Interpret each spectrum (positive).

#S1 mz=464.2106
[56.050, 30] (C3H6N+)
[70.065, 261] (C4H8N+)
[74.060, 54] (C3H8NO+)
[84.044, 75] (C4H6NO+)
[84.081, 27] (C5H10N+)
[86.096, 44] (C5H12N+)
[102.055, 49] (C4H8NO2+)
[127.086, 100] (C6H11N2O+)
[136.076, 42] (C8H10NO+)
[138.053, 27] (C5H9NNaO2+)
[155.081, 74] (C7H11N2O2+)
[199.069, 44] (C6H12N2NaO4+)
[209.089, 41] (C8H14N2NaO3+)
[226.118, 38] (C10H16N3O3+)
[266.110, 70] (C10H17N3NaO4+ loss of C9H14N2O3)
[291.142, 35] (C12H20N4NaO3+ loss of C7H11NO4)
[296.121, 117] (C11H19N3NaO5+ loss of C8H12N2O2)
[321.152, 67] (C13H22N4NaO4+ loss of C6H9NO3)
[337.147, 112] (C13H22N4NaO5+ loss of C6H9NO2)
[367.158, 210] (C14H24N4NaO6+ loss of C5H7NO)
[434.204, 57]
[464.210, 1000] (C19H31N5NaO7+ precursor)
Result: Ion C19H31N5NaO7+, likely [M+Na]+ of C19H31N5O7; structure open. Class: Polypeptides. Observed at 1.2 min.
Structure candidates for C19H31N5O7 [M+Na]+, most likely first: CC(NC(=O)C1CCCN1C(=O)C(C)NC(=O)C(N)CO)C(=O)N1CCCC1C(=O)O (in silico), p=0.21; none of these, p=0.79

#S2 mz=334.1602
[60.045, 404] (C2H6NO+)
[70.065, 188] (C4H8N+)
[72.081, 400] (C4H10N+)
[74.060, 130] (C3H8NO+)
[84.044, 289] (C4H6NO+)
[84.081, 136] (C5H10N+)
[86.096, 1000] (C5H12N+)
[88.039, 151] (C3H6NO2+)
[102.055, 146] (C4H8NO2+)
[112.050, 540] (C4H6N3O+)
[118.086, 140] (C5H12NO2+)
[126.055, 234] (C6H8NO2+)
[136.062, 358]
[141.102, 106] (C7H13N2O+ loss of C6H11NO6)
[144.065, 125] (C6H10NO3+ loss of C7H14N2O4)
[173.128, 368] (C8H17N2O2+ loss of C5H7NO5)
[189.087, 302] (C7H13N2O4+ loss of C6H11NO3)
[201.123, 994] (C9H17N2O3+ loss of C4H7NO4)
[205.118, 108] (C8H17N2O4+ loss of C5H7NO3)
[217.082, 397] (C8H13N2O5+ loss of C5H11NO2)
[229.118, 262] (C10H17N2O4+ loss of C3H7NO3)
[316.148, 113]
Result: Ion C13H24N3O7+, likely [M+H]+ of C13H23N3O7; structure open. Observed at 0.5 min.
Structure candidates for C13H23N3O7 [M+H]+, most likely first: Leu-Asp-Ser, CC(C)CC(N)C(=O)NC(CC(=O)O)C(=O)NC(CO)C(=O)O, p=0.06; Ile-Asp-Ser, CCC(C)C(N)C(=O)NC(CC(=O)O)C(=O)NC(CO)C(=O)O, p=0.06; none of these, p=0.88

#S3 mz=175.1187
[55.018, 340] (C3H3O+ loss of C3H12N4O)
[55.055, 129] (C4H7+ loss of C2H8N4O2)
[60.056, 420]
[70.065, 1000] (C4H8N+ loss of C2H7N3O2)
[72.081, 441] (C4H10N+ loss of C2H5N3O2)
[87.044, 261] (C4H7O2+ loss of C2H8N4)
[88.021, 304]
[91.054, 221]
[92.900, 524]
[99.044, 156]
[104.070, 151] (C4H10NO2+ loss of C2H5N3)
[112.075, 146]
[113.059, 150]
[116.070, 399] (C5H10NO2+ loss of CH5N3)
[119.085, 150]
[127.039, 177]
[130.032, 164]
[130.097, 177] (C5H12N3O+ loss of CH3NO)
[133.927, 538]
[144.978, 138]
[151.937, 430]
[175.120, 491] (C6H15N4O2+ precursor)
Result: Ion C6H15N4O2+, likely [M+H]+ of C6H14N4O2; structure open. Observed at 1.5 min.
Structure candidates for C6H14N4O2 [M+H]+, most likely first: Arginine, NC(N)=NCCCC(N)C(=O)O, p=0.17; none of these, p=0.83

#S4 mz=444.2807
[56.050, 37]
[70.065, 304] (C4H8N+)
[72.081, 149] (C4H10N+)
[74.060, 63] (C3H8NO+)
[84.044, 49] (C4H6NO+)
[84.081, 738] (C5H10N+)
[86.096, 36]
[101.071, 64] (C4H9N2O+)
[101.107, 33]
[116.070, 51] (C5H10NO2+)
[128.107, 48] (C7H14NO+)
[129.102, 1000] (C6H13N2O+)
[130.086, 40]
[147.113, 37]
[173.128, 179] (C8H17N2O2+)
[201.123, 35]
[217.118, 29]
[244.129, 41] (C10H18N3O4+)
[244.166, 158] (C11H22N3O3+)
[329.217, 47] (C15H29N4O4+ loss of C5H9NO2)
[444.283, 367] (C20H38N5O6+ precursor)
Result: Ion C20H38N5O6+, likely [M+H]+ of C20H37N5O6; structure open. Observed at 0.5 min.
Structure candidates for C20H37N5O6 [M+H]+, most likely first: CC(C)C(NC(=O)C(N)C(C)O)C(=O)NC(CCCCN)C(=O)N1CCCC1C(=O)O (in silico), p=0.11; CC(C)CC(NC(=O)C(N)CO)C(=O)NC(CCCCN)C(=O)N1CCCC1C(=O)O (in silico), p=0.03; none of these, p=0.86

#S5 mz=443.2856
[56.050, 49] (C3H6N+)
[58.065, 22]
[69.070, 69] (C5H9+)
[70.065, 521] (C4H8N+)
[72.081, 98] (C4H10N+)
[74.060, 130] (C3H8NO+)
[84.044, 79] (C4H6NO+)
[84.081, 45] (C5H10N+)
[86.096, 1000] (C5H12N+)
[101.071, 123] (C4H9N2O+)
[110.071, 52] (C5H8N3+)
[116.070, 314] (C5H10NO2+)
[120.080, 45] (C8H10N+)
[129.102, 26]
[142.122, 76] (C8H16NO+)
[143.118, 38]
[187.144, 675] (C9H19N2O2+)
[215.139, 478] (C10H19N2O3+)
[229.154, 368] (C11H21N2O3+)
[283.201, 22]
[310.211, 27]
[328.222, 167] (C16H30N3O4+ loss of C5H9NO2)
Result: Ion C21H39N4O6+, likely [M+H]+ of C21H38N4O6; structure open. Observed at 2.3 min.
Structure candidates for C21H38N4O6 [M+H]+, most likely first: CCC(C)C(NC(=O)C(N)C(C)O)C(=O)NC(C(=O)N1CCCC1C(=O)O)C(C)CC (in silico), p=0.07; CCC(C)C(NC(=O)C(N)C(C)O)C(=O)NC(CC(C)C)C(=O)N1CCCC1C(=O)O (in silico), p=0.04; none of these, p=0.89

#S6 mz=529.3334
[69.070, 73] (C5H9+)
[70.065, 203] (C4H8N+)
[72.081, 64] (C4H10N+)
[84.081, 26]
[86.096, 1000] (C5H12N+)
[87.055, 54] (C3H7N2O+)
[96.081, 35]
[98.023, 33]
[120.080, 28]
[132.102, 33]
[138.091, 27]
[141.102, 134] (C7H13N2O+)
[143.118, 41] (C7H15N2O+)
[155.118, 166] (C8H15N2O+)
[171.113, 52] (C8H15N2O2+)
[183.113, 87] (C9H15N2O2+)
[189.123, 32]
[200.139, 478] (C9H18N3O2+)
[228.134, 285] (C10H18N3O3+)
[302.207, 161] (C14H28N3O4+)
[341.217, 145] (C16H29N4O4+ loss of C8H16N2O3)
[398.240, 27]
Result: Ion C24H45N6O7+, likely [M+H]+ of C24H44N6O7; structure open. Observed at 2.4 min.

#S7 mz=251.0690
[56.050, 874] (C3H6N+ loss of C5H9NO5S)
[61.011, 409] (C2H5S+ loss of C6H10N2O5)
[74.006, 94] (C2H4NS+ loss of C6H11NO5)
[74.060, 77] (C3H8NO+ loss of C5H7NO4S)
[84.044, 130] (C4H6NO+ loss of C4H9NO4S)
[85.011, 68] (C4H5S+ loss of C4H10N2O5)
[100.021, 831] (C4H6NS+ loss of C4H9NO5)
[102.055, 110] (C4H8NO2+ loss of C4H7NO3S)
[104.053, 1000] (C4H10NS+ loss of C4H5NO5)
[112.021, 710] (C5H6NS+ loss of C3H9NO5)
[114.037, 76] (C5H8NS+ loss of C3H7NO5)
[120.065, 87] (C4H10NO3+ loss of C4H5NO2S)
[125.071, 79] (C6H9N2O+ loss of C2H6O4S)
[126.022, 121] (C2H8NO3S+ loss of C6H7NO2)
[130.032, 78] (C5H8NOS+ loss of C3H7NO4)
[158.027, 76] (C6H8NO2S+ loss of C2H7NO3)
[169.043, 168] (C7H9N2OS+ loss of CH6O4)
[169.060, 271] (C7H9N2O3+ loss of CH6O2S)
[203.048, 309] (C7H11N2O3S+ loss of CH4O2)
[215.048, 790] (C8H11N2O3S+ loss of 2 H2O)
[233.096, 61]
[251.069, 152] (C8H15N2O5S+ precursor)
Result: The ion is C8H15N2O5S+. Class: Carboxylic acids and derivatives. Observed at 0.3 min.

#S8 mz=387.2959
[56.050, 21]
[70.065, 152] (C4H8N+)
[72.081, 72] (C4H10N+)
[84.081, 1000] (C5H10N+)
[85.065, 24]
[86.096, 39]
[129.138, 59] (C7H17N2+)
[138.128, 40]
[183.149, 106] (C10H19N2O+)
[215.138, 26]
[228.207, 50] (C12H26N3O+ loss of C7H13NO3)
[256.201, 28]
[274.212, 54] (C13H28N3O3+ loss of C6H11NO)
[387.297, 619] (C19H39N4O4+ precursor)
Result: Ion C19H39N4O4+, likely [M+H]+ of C19H38N4O4; structure open. Class: Carboxylic acids and derivatives. Observed at 1.3 min.

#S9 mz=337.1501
[70.065, 320] (C4H8N+)
[72.081, 67] (C4H10N+)
[76.039, 47] (C2H6NO2+)
[84.044, 88] (C4H6NO+)
[84.081, 113] (C5H10N+)
[86.096, 135] (C5H12N+)
[110.071, 62] (C5H8N3+)
[120.081, 1000] (C8H10N+)
[127.050, 120] (C5H7N2O2+)
[129.102, 50] (C6H13N2O+)
[130.065, 76] (C9H8N+)
[133.061, 56] (C4H9N2O3+)
[155.045, 66] (C6H7N2O3+ loss of C9H14N2O2)
[172.072, 112]
[177.102, 358] (C10H13N2O+ loss of C5H8N2O4)
[189.103, 42] (C11H13N2O+ loss of C4H8N2O4)
[200.071, 51] (C12H10NO2+ loss of C3H11N3O3)
[205.097, 93] (C11H13N2O2+ loss of C4H8N2O3)
[217.097, 84] (C12H13N2O2+ loss of C3H8N2O3)
[234.123, 101] (C12H16N3O2+ loss of C3H5NO3)
[274.118, 116] (C14H16N3O3+ loss of CH5NO2)
[319.140, 45] (C15H19N4O4+ loss of H2O)
Result: Ion C15H21N4O5+, likely [M+H]+ of C15H20N4O5; structure open. Observed at 1.0 min.

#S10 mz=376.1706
[70.029, 76] (C3H4NO+)
[70.065, 230] (C4H8N+)
[72.081, 76] (C4H10N+)
[84.044, 968] (C4H6NO+)
[85.028, 99] (C4H5O2+)
[86.096, 1000] (C5H12N+)
[88.039, 441] (C3H6NO2+)
[98.024, 118] (C4H4NO2+)
[102.055, 465] (C4H8NO2+)
[132.102, 567] (C6H14NO2+)
[136.039, 87] (C7H6NO2+)
[139.050, 144] (C6H7N2O2+)
[154.050, 99] (C7H8NO3+)
[157.060, 101] (C6H9N2O3+)
[172.060, 85] (C7H10NO4+)
[181.060, 442] (C8H9N2O3+ loss of C7H17NO5)
[199.071, 178] (C8H11N2O4+ loss of C7H15NO4)
[217.082, 762] (C8H13N2O5+ loss of C7H13NO3)
[227.065, 107] (C9H11N2O5+ loss of C6H15NO3)
[243.134, 104] (C11H19N2O4+ loss of C4H7NO4)
[245.076, 771] (C9H13N2O6+ loss of C6H13NO2)
[294.145, 79] (C14H20N3O4+ loss of CH6O4)
Result: Ion C15H26N3O8+, likely [M+H]+ of C15H25N3O8; structure open. Class: Polypeptides. Observed at 1.5 min.
Structure candidates for C15H25N3O8 [M+H]+, most likely first: Asp-Glu-Leu, CC(C)CC(NC(=O)C(CCC(=O)O)NC(=O)C(N)CC(=O)O)C(=O)O, p=0.10; Asp-Glu-Ile, CCC(C)C(NC(=O)C(CCC(=O)O)NC(=O)C(N)CC(=O)O)C(=O)O, p=0.07; Glu-Asp-Ile, CCC(C)C(NC(=O)C(CC(=O)O)NC(=O)C(N)CCC(=O)O)C(=O)O, p=0.04; none of these, p=0.79

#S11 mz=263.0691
[58.995, 51] (C2H3S+)
[70.065, 132] (C4H8N+ loss of C5H7NO5S)
[76.021, 65] (C2H6NS+ loss of C7H9NO5)
[80.049, 232] (C5H6N+ loss of C4H9NO5S)
[81.070, 46] (C6H9+ loss of C3H6N2O5S)
[84.044, 158] (C4H6NO+ loss of C5H9NO4S)
[84.081, 138] (C5H10N+ loss of C4H5NO5S)
[85.028, 195] (C4H5O2+ loss of C5H10N2O3S)
[95.085, 37]
[97.010, 95] (C5H5S+ loss of C4H10N2O5)
[102.055, 57] (C4H8NO2+ loss of C5H7NO3S)
[114.037, 183] (C5H8NS+ loss of C4H7NO5)
[116.016, 94] (C4H6NOS+ loss of C5H9NO4)
[129.102, 53] (C6H13N2O+ loss of C3H2O4S)
[142.032, 1000] (C6H8NOS+ loss of C3H7NO4)
[160.042, 125] (C6H10NO2S+ loss of C3H5NO3)
[170.027, 236] (C7H8NO2S+ loss of C2H7NO3)
[199.053, 57] (C8H11N2O2S+ loss of CH2O2 + H2O)
[200.038, 36]
[227.048, 40]
[245.059, 145] (C9H13N2O4S+ loss of H2O)
[263.069, 289] (C9H15N2O5S+ precursor)
Result: The ion is C9H15N2O5S+. Observed at 0.6 min.
Structure candidates for C9H16N2O6S [M+H-H2O]+, most likely first: O=C(O)CCC(O)NC(CS)C(=O)NCC(=O)O (in silico), p=0.16; none of these, p=0.84

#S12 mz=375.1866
[70.029, 144] (C3H4NO+)
[70.065, 108] (C4H8N+)
[72.081, 101] (C4H10N+)
[84.044, 1000] (C4H6NO+)
[84.081, 104] (C5H10N+)
[86.096, 789] (C5H12N+)
[87.055, 386] (C3H7N2O+)
[98.023, 99] (C4H4NO2+)
[102.055, 577] (C4H8NO2+)
[132.102, 268] (C6H14NO2+)
[136.039, 179] (C7H6NO2+)
[139.050, 133] (C6H7N2O2+)
[157.061, 171] (C6H9N2O3+)
[181.060, 202] (C8H9N2O3+ loss of C7H18N2O4)
[199.071, 135] (C8H11N2O4+ loss of C7H16N2O3)
[209.056, 114]
[216.098, 394] (C8H14N3O4+ loss of C7H13NO3)
[226.082, 364] (C9H12N3O4+ loss of C6H15NO3)
[243.134, 114] (C11H19N2O4+ loss of C4H8N2O3)
[244.092, 576] (C9H14N3O5+ loss of C6H13NO2)
[294.144, 216] (C14H20N3O4+ loss of CH7NO3)
[357.176, 101] (C15H25N4O6+ loss of H2O)
Result: Ion C15H27N4O7+, likely [M+H]+ of C15H26N4O7; structure open. Observed at 1.2 min.
Structure candidates for C15H26N4O7 [M+H]+, most likely first: Asn-Glu-Ile, CCC(C)C(NC(=O)C(CCC(=O)O)NC(=O)C(N)CC(N)=O)C(=O)O, p=0.09; Asn-Glu-Leu, CC(C)CC(NC(=O)C(CCC(=O)O)NC(=O)C(N)CC(N)=O)C(=O)O, p=0.06; none of these, p=0.85

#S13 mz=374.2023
[70.065, 51] (C4H8N+)
[72.081, 40]
[84.044, 56] (C4H6NO+)
[84.081, 1000] (C5H10N+)
[86.096, 178] (C5H12N+)
[87.055, 76] (C3H7N2O+)
[101.071, 31]
[115.050, 51] (C4H7N2O2+)
[126.091, 897] (C7H12NO+)
[129.102, 163] (C6H13N2O+)
[132.102, 49] (C6H14NO2+)
[133.061, 34]
[141.066, 44] (C6H9N2O2+)
[143.118, 71] (C7H15N2O+)
[147.076, 33]
[186.087, 30]
[189.123, 583] (C8H17N2O3+ loss of C7H11N3O3)
[260.160, 240] (C11H22N3O4+ loss of C4H6N2O2)
[317.181, 31]
[339.166, 34]
[356.193, 49] (C15H26N5O5+ loss of H2O)
[374.201, 145] (C15H28N5O6+ precursor)
Result: Ion C15H28N5O6+, likely [M+H]+ of C15H27N5O6; structure open. Class: Polypeptides. Observed at 0.4 min.

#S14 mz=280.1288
[70.065, 104] (C4H8N+)
[72.081, 66] (C4H10N+)
[84.044, 35]
[84.081, 64] (C5H10N+ loss of C8H8N2O4)
[86.096, 76] (C5H12N+ loss of C8H6N2O4)
[87.055, 60] (C3H7N2O+ loss of C10H11NO3)
[91.054, 63] (C7H7+ loss of C6H11N3O4)
[103.054, 32]
[120.081, 1000] (C8H10N+ loss of C5H8N2O4)
[129.102, 45] (C6H13N2O+ loss of C7H5NO3)
[149.023, 28]
[150.026, 24]
[166.086, 73] (C9H12NO2+ loss of C4H6N2O2)
[175.086, 55] (C10H11N2O+ loss of C3H7NO3)
[177.102, 419] (C10H13N2O+ loss of C3H5NO3)
[182.059, 22]
[200.070, 73] (C12H10NO2+ loss of CH8N2O2)
[205.097, 72] (C11H13N2O2+ loss of C2H5NO2)
[221.091, 33]
[223.107, 22]
[246.075, 52]
[263.102, 34]
Result: Ion C13H18N3O4+, likely [M+H]+ of C13H17N3O4; structure open. Class: Carboxylic acids and derivatives. Observed at 1.1 min.
Structure candidates for C13H17N3O4 [M+H]+, most likely first: Gly-Phe-Gly, NCC(=O)NC(Cc1ccccc1)C(=O)NCC(=O)O, p=0.16; Gly-Gly-Phe, NCC(=O)NCC(=O)NC(Cc1ccccc1)C(=O)O, p=0.07; Phe-Gly-Gly, NC(Cc1ccccc1)C(=O)NCC(=O)NCC(=O)O, p=0.06; none of these, p=0.71

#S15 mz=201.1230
[60.045, 58] (C2H6NO+ loss of C7H11NO2)
[69.070, 66] (C5H9+ loss of C4H8N2O3)
[70.065, 519] (C4H8N+ loss of C5H9NO3)
[72.081, 76] (C4H10N+ loss of C5H7NO3)
[81.070, 24]
[84.044, 106] (C4H6NO+ loss of C5H11NO2)
[84.081, 54] (C5H10N+ loss of C4H7NO3)
[86.096, 456] (C5H12N+ loss of C4H5NO3)
[87.055, 23]
[90.055, 46] (C3H8NO2+ loss of C6H9NO)
[102.055, 31]
[128.107, 26]
[130.086, 1000] (C6H12NO2+ loss of C3H5NO)
[173.128, 111] (C8H17N2O2+ loss of CO)
[175.119, 68]
[201.123, 142] (C9H17N2O3+ precursor)
Result: The ion is C9H17N2O3+. Class: Carboxylic acids and derivatives. Observed at 0.6 min.

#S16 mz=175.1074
[55.055, 51] (C4H7+ loss of C3H8N2O3)
[60.056, 235]
[70.065, 517] (C4H8N+ loss of C3H7NO3)
[72.081, 1000] (C4H10N+ loss of C3H5NO3)
[104.070, 123] (C4H10NO2+ loss of C3H5NO)
[112.087, 24]
[116.070, 189] (C5H10NO2+ loss of C2H5NO)
[118.086, 335] (C5H12NO2+ loss of C2H3NO)
[129.102, 367] (C6H13N2O+ loss of CH2O2)
[130.097, 73]
[158.092, 59]
Result: [M+H]+ of C7H14N2O3. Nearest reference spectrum Gly-Val, CC(C)C(NC(=O)CN)C(=O)O; the fit is partial, so an isomer is as likely. Compound class: Organic acids and derivatives > Carboxylic acids and derivatives. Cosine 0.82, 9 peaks. Observed at 0.4 min.

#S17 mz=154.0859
[67.054, 65] (C5H7+ loss of C3H5NO2)
[68.050, 60] (C4H6N+ loss of C4H6O2)
[71.940, 61]
[80.049, 123] (C5H6N+ loss of C3H6O2)
[81.034, 61] (C5H5O+ loss of C3H7NO)
[84.081, 109] (C5H10N+ loss of C3H2O2)
[94.065, 77] (C6H8N+ loss of C2H4O2)
[96.080, 59] (C6H10N+ loss of C2H2O2)
[108.044, 157] (C6H6NO+ loss of C2H6O)
[108.081, 413] (C7H10N+ loss of CH2O2)
[109.028, 65] (C6H5O2+ loss of C2H7N)
[109.065, 76] (C7H9O+ loss of CH3NO)
[109.101, 70]
[110.060, 65] (C6H8NO+ loss of C2H4O)
[112.076, 128] (C6H10NO+ loss of C2H2O)
[113.000, 119]
[113.034, 154]
[126.055, 128] (C6H8NO2+ loss of C2H4)
[126.091, 185] (C7H12NO+ loss of CO)
[130.982, 109]
[136.076, 430] (C8H10NO+ loss of H2O)
[154.086, 1000] (C8H12NO2+ precursor)
Result: The ion is C8H12NO2+. Observed at 2.5 min.

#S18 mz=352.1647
[70.065, 145]
[72.081, 88]
[86.096, 182]
[91.054, 39]
[103.054, 54] (C8H7+)
[115.054, 32] (C9H7+)
[118.065, 45] (C8H8N+)
[120.081, 1000] (C8H10N+)
[130.065, 350] (C9H8N+)
[132.081, 449] (C9H10N+)
[136.075, 42]
[142.065, 63] (C10H8N+)
[144.081, 397] (C10H10N+)
[146.060, 256] (C9H8NO+)
[159.091, 883] (C10H11N2+ loss of C10H11NO3)
[160.076, 43] (C10H10NO+ loss of C10H12N2O2)
[170.060, 196] (C11H8NO+ loss of C9H14N2O2)
[175.087, 29] (C10H11N2O+ loss of C10H11NO2)
[188.070, 271] (C11H10NO2+ loss of C9H12N2O)
[205.097, 192]
[335.138, 510] (C20H19N2O3+ loss of NH3)
[352.163, 147] (C20H22N3O3+ precursor)
Result: [M+H]+ of C20H21N3O3. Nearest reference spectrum Trp-Phe, NC(Cc1c[nH]c2ccccc12)C(=O)NC(Cc1ccccc1)C(=O)O; the fit is partial, so an isomer is as likely. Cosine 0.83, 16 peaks. Observed at 2.4 min.

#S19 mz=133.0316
[53.039, 43] (C4H5+ loss of CH4O2S)
[57.034, 62] (C3H5O+ loss of C2H4OS)
[58.995, 113] (C2H3S+ loss of C3H6O2)
[61.011, 704] (C2H5S+ loss of C3H4O2)
[70.065, 42]
[74.024, 21]
[74.990, 46] (C2H3OS+ loss of C3H6O)
[75.026, 43] (C3H7S+ loss of C2H2O2)
[77.005, 42] (C2H5OS+ loss of C3H4O)
[85.011, 91] (C4H5S+ loss of CH4O2)
[85.028, 113] (C4H5O2+ loss of CH4S)
[87.026, 1000] (C4H7S+ loss of CH2O2)
[87.100, 32]
[90.055, 21]
[91.021, 26]
[91.058, 56]
[105.000, 56] (C3H5O2S+ loss of C2H4)
[105.037, 40] (C4H9OS+ loss of CO)
[133.032, 408] (C5H9O2S+ precursor)
Result: Ion C5H9O2S+, likely [M+H]+ of C5H8O2S; structure open. Class: Lactones. Observed at 0.3 min.
Structure candidates for C5H8O2S [M+H]+, most likely first: 3-methylsulfanyloxolan-2-one, CSC1CCOC1=O, p=0.42; none of these, p=0.58

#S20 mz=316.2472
[60.081, 82] (C3H10N+)
[70.065, 54]
[72.081, 44]
[81.070, 22] (C6H9+)
[85.028, 1000] (C4H5O2+)
[86.096, 121]
[95.085, 23] (C7H11+)
[116.070, 23]
[157.133, 28]
[257.175, 74] (C14H25O4+ loss of C3H9N)
[316.248, 516] (C17H34NO4+ precursor)
Result: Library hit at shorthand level: CAR 10:0 | C17H33NO4 | [M+H]+. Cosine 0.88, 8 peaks. Observed at 2.6 min.

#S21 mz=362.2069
[56.050, 49] (C3H6N+)
[61.011, 27]
[70.065, 1000] (C4H8N+)
[72.081, 219] (C4H10N+)
[84.081, 28]
[86.096, 220] (C5H12N+)
[104.053, 57]
[110.071, 57] (C5H8N3+)
[116.070, 58] (C5H10NO2+)
[120.081, 226] (C8H10N+)
[155.117, 35]
[169.133, 126] (C9H17N2O+ loss of C10H11NO3)
[185.165, 32]
[197.128, 94] (C10H17N2O2+ loss of C9H11NO2)
[203.120, 49]
[215.139, 106] (C10H19N2O3+ loss of C9H9NO)
[217.134, 101]
[219.149, 25]
[231.116, 26]
[245.129, 71]
[263.139, 96] (C14H19N2O3+ loss of C5H9NO)
[362.207, 116] (C19H28N3O4+ precursor)
Result: Ion C19H28N3O4+, likely [M+H]+ of C19H27N3O4; structure open. Observed at 2.3 min.
Structure candidates for C19H27N3O4 [M+H]+, most likely first: Pro-Phe-Val, CC(C)C(NC(=O)C(Cc1ccccc1)NC(=O)C1CCCN1)C(=O)O, p=0.09; Phe-Pro-Val, CC(C)C(NC(=O)C1CCCN1C(=O)C(N)Cc1ccccc1)C(=O)O, p=0.03; none of these, p=0.88

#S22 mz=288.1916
[56.050, 37] (C3H6N+)
[60.045, 27] (C2H6NO+)
[69.070, 84] (C5H9+)
[70.065, 147] (C4H8N+)
[72.081, 378] (C4H10N+)
[75.055, 149] (C2H7N2O+)
[84.044, 22] (C4H6NO+)
[84.081, 110] (C5H10N+)
[86.096, 1000] (C5H12N+)
[104.053, 29]
[110.071, 74] (C5H8N3+ loss of C8H18O4)
[116.070, 25] (C5H10NO2+ loss of C8H16N2O2)
[118.086, 73] (C5H12NO2+ loss of C8H14N2O2)
[120.081, 22] (C8H10N+ loss of C5H16N2O4)
[129.102, 321] (C6H13N2O+ loss of C7H13NO3)
[132.102, 64] (C6H14NO2+ loss of C7H12N2O2)
[143.118, 761] (C7H15N2O+ loss of C6H11NO3)
[157.097, 66]
[157.133, 40]
[171.112, 197] (C8H15N2O2+ loss of C5H11NO2)
[173.128, 27] (C8H17N2O2+ loss of C5H9NO2)
[175.120, 28]
Result: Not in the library, but it fragments like Gly-Ile (CCC(C)C(NC(=O)CN)C(=O)O) offset by +99.0684 = +C5H9NO. Formula C13H25N3O4, [M+H]+. Likely change: a valine-size residue added. The scaffold is a hypothesis. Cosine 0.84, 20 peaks. Observed at 2.2 min.

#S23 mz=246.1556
[55.054, 84] (C4H7+ loss of C5H13N5O3)
[60.056, 72]
[70.065, 289] (C4H8N+ loss of C5H12N4O3)
[72.081, 758] (C4H10N+ loss of C5H10N4O3)
[84.044, 220] (C4H6NO+ loss of C5H14N4O2)
[84.081, 1000] (C5H10N+ loss of C4H10N4O3)
[86.096, 313] (C5H12N+ loss of C4H8N4O3)
[114.066, 48] (C4H8N3O+ loss of C5H12N2O2)
[116.070, 64] (C5H10NO2+ loss of C4H10N4O)
[126.091, 41] (C7H12NO+ loss of C2H8N4O2)
[129.102, 215] (C6H13N2O+ loss of C3H7N3O2)
[130.050, 441] (C5H8NO3+ loss of C4H12N4)
[130.086, 141] (C6H12NO2+ loss of C3H8N4O)
[133.061, 132] (C4H9N2O3+ loss of C5H11N3)
[147.076, 564] (C5H11N2O3+ loss of C4H9N3)
[147.112, 174] (C6H15N2O2+ loss of C3H5N3O)
[158.092, 64] (C6H12N3O2+ loss of C3H8N2O)
[175.119, 134] (C6H15N4O2+ loss of C3H5NO)
[228.121, 50]
[229.118, 55]
[229.152, 76]
[246.154, 387] (C9H20N5O3+ precursor)
Result: Ion C9H20N5O3+, likely [M+H]+ of C9H19N5O3; structure open. Observed at 0.3 min.
Structure candidates for C9H19N5O3 [M+H]+, most likely first: alanylarginine, CC(N)C(=O)NC(CCCN=C(N)N)C(=O)O, p=0.15; Arginylalanine, CC(NC(=O)C(N)CCCNC(=N)N)C(=O)O, p=0.08; none of these, p=0.77

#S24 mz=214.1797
[55.054, 188] (C4H7+ loss of C8H17NO2)
[57.070, 91] (C4H9+ loss of C8H15NO2)
[61.011, 299]
[67.054, 365] (C5H7+ loss of C7H17NO2)
[69.070, 292] (C5H9+ loss of C7H15NO2)
[70.065, 147]
[72.081, 142]
[79.021, 163]
[79.054, 80] (C6H7+ loss of C6H17NO2)
[81.070, 489] (C6H9+ loss of C6H15NO2)
[83.085, 117] (C6H11+ loss of C6H13NO2)
[85.064, 110] (C5H9O+ loss of C7H15NO)
[95.016, 151]
[95.085, 1000] (C7H11+ loss of C5H13NO2)
[105.070, 89] (C8H9+ loss of C4H15NO2)
[109.101, 186] (C8H13+ loss of C4H11NO2)
[161.132, 337] (C12H17+ loss of 2 H2O + NH3)
[173.135, 82]
[179.143, 231] (C12H19O+ loss of H2O + NH3)
[191.146, 193]
[197.153, 129] (C12H21O2+ loss of NH3)
[214.180, 81] (C12H24NO2+ precursor)
Result: The ion is C12H24NO2+. Observed at 2.6 min.

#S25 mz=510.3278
[55.055, 35]
[56.050, 55] (C3H6N+)
[70.065, 1000] (C4H8N+)
[72.081, 270] (C4H10N+)
[84.044, 102] (C4H6NO+)
[84.081, 152] (C5H10N+)
[86.096, 520] (C5H12N+)
[87.055, 33]
[102.055, 41] (C4H8NO2+)
[104.053, 35]
[110.071, 152] (C5H8N3+)
[116.070, 99] (C5H10NO2+)
[120.081, 107] (C8H10N+)
[129.102, 87] (C6H13N2O+)
[141.102, 53] (C7H13N2O+)
[169.097, 47] (C8H13N2O2+)
[169.133, 55] (C9H17N2O+)
[197.128, 46] (C10H17N2O2+)
[199.180, 45] (C11H23N2O+)
[213.123, 326] (C10H17N2O3+)
[214.118, 32]
[284.160, 53] (C13H22N3O4+)
Result: Ion C25H44N5O6+, likely [M+H]+ of C25H43N5O6; structure open. Class: Polypeptides. Observed at 2.3 min.
Structure candidates for C25H43N5O6 [M+H]+, most likely first: CC(C)CC(N)C(=O)NC(CC(C)C)C(=O)NC(C)C(=O)N1CCCC1C(=O)N1CCCC1C(=O)O (in silico), p=0.06; CCC(C)C(N)C(=O)NC(C(=O)NC(C)C(=O)N1CCCC1C(=O)N1CCCC1C(=O)O)C(C)CC (in silico), p=0.03; CCC(C)C(NC(=O)C(N)CC(C)C)C(=O)NC(C)C(=O)N1CCCC1C(=O)N1CCCC1C(=O)O (in silico), p=0.03; none of these, p=0.88

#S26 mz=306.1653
[56.050, 59] (C3H6N+)
[60.045, 1000] (C2H6NO+)
[70.065, 181] (C4H8N+)
[72.081, 59] (C4H10N+)
[74.060, 172] (C3H8NO+)
[84.044, 223] (C4H6NO+)
[84.081, 88] (C5H10N+)
[86.096, 931] (C5H12N+)
[101.071, 58] (C4H9N2O+)
[102.055, 627] (C4H8NO2+)
[129.066, 329] (C5H9N2O2+ loss of C7H15NO4)
[132.102, 609] (C6H14NO2+ loss of C6H10N2O4)
[147.076, 671] (C5H11N2O3+ loss of C7H13NO3)
[159.091, 96] (C10H11N2+ loss of C2H13NO6)
[173.128, 155] (C8H17N2O2+ loss of C4H7NO4)
[175.071, 901] (C6H11N2O4+ loss of C6H13NO2)
[183.112, 75] (C9H15N2O2+ loss of C3H9NO4)
[201.123, 76] (C9H17N2O3+ loss of C3H7NO3)
[219.134, 319] (C9H19N2O4+ loss of C3H5NO2)
[270.144, 64] (C12H20N3O4+ loss of 2 H2O)
[288.155, 200] (C12H22N3O5+ loss of H2O)
[306.166, 78] (C12H24N3O6+ precursor)
Result: Ion C12H24N3O6+, likely [M+H]+ of C12H23N3O6; structure open. Class: Polypeptides. Observed at 0.8 min.
Structure candidates for C12H23N3O6 [M+H]+, most likely first: Ser-Ser-Leu, CC(C)CC(NC(=O)C(CO)NC(=O)C(N)CO)C(=O)O, p=0.49; Ser-Ser-Ile, CCC(C)C(NC(=O)C(CO)NC(=O)C(N)CO)C(=O)O, p=0.10; none of these, p=0.41

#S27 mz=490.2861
[56.050, 45] (C3H6N+)
[70.065, 112] (C4H8N+)
[72.081, 77] (C4H10N+)
[74.060, 31]
[84.044, 92] (C4H6NO+)
[84.081, 1000] (C5H10N+)
[86.096, 179] (C5H12N+)
[101.107, 48] (C5H13N2+)
[102.055, 49] (C4H8NO2+)
[120.065, 51] (C4H10NO3+)
[120.080, 27]
[129.102, 557] (C6H13N2O+)
[130.050, 25]
[152.143, 33]
[197.165, 64] (C11H21N2O+)
[213.087, 27]
[224.175, 27]
[231.097, 71] (C9H15N2O5+)
[242.186, 52] (C12H24N3O2+)
[243.134, 35]
[371.229, 42] (C17H31N4O5+ loss of C4H9NO3)
[490.287, 446] (C21H40N5O8+ precursor)
Result: Ion C21H40N5O8+, likely [M+H]+ of C21H39N5O8; structure open. Observed at 0.5 min.

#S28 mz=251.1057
[56.050, 765] (C3H6N+ loss of C6H13NO4S)
[61.011, 357] (C2H5S+ loss of C7H14N2O4)
[70.065, 40]
[74.006, 41] (C2H4NS+ loss of C7H15NO4)
[74.060, 78] (C3H8NO+ loss of C6H11NO3S)
[84.044, 73] (C4H6NO+ loss of C5H13NO3S)
[100.021, 338] (C4H6NS+ loss of C5H13NO4)
[102.055, 100] (C4H8NO2+ loss of C5H11NO2S)
[104.053, 1000] (C4H10NS+ loss of C5H9NO4)
[110.071, 79]
[112.021, 495] (C5H6NS+ loss of C4H13NO4)
[114.037, 56] (C5H8NS+ loss of C4H11NO4)
[120.065, 98] (C4H10NO3+ loss of C5H9NOS)
[125.071, 119] (C6H9N2O+ loss of C3H10O3S)
[130.032, 44] (C5H8NOS+ loss of C4H11NO3)
[130.050, 43] (C5H8NO3+ loss of C4H11NOS)
[169.043, 81] (C7H9N2OS+ loss of C2H10O3)
[169.060, 373] (C7H9N2O3+ loss of C2H10OS)
[203.048, 133] (C7H11N2O3S+ loss of C2H8O)
[215.048, 385]
[233.095, 58] (C9H17N2O3S+ loss of H2O)
[251.106, 137] (C9H19N2O4S+ precursor)
Result: Ion C9H19N2O4S+, likely [M+H]+ of C9H18N2O4S; structure open. Class: Carboxylic acids and derivatives. Observed at 0.3 min.
Structure candidates for C9H18N2O4S [M+H]+, most likely first: H-Met-Thr-OH, CSCCC(N)C(=O)NC(C(=O)O)C(C)O, p=0.50; none of these, p=0.50

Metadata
Species: Mus musculus
MS platform: Q Exactive
This injection: method: C8 reverse phase, positive ESI, Q Exactive Plus, ddMS2; stomach position: left; material: stomach tissue; time: 89 days; health: uninfected
Data set: Mice GIMap Stomach Positive
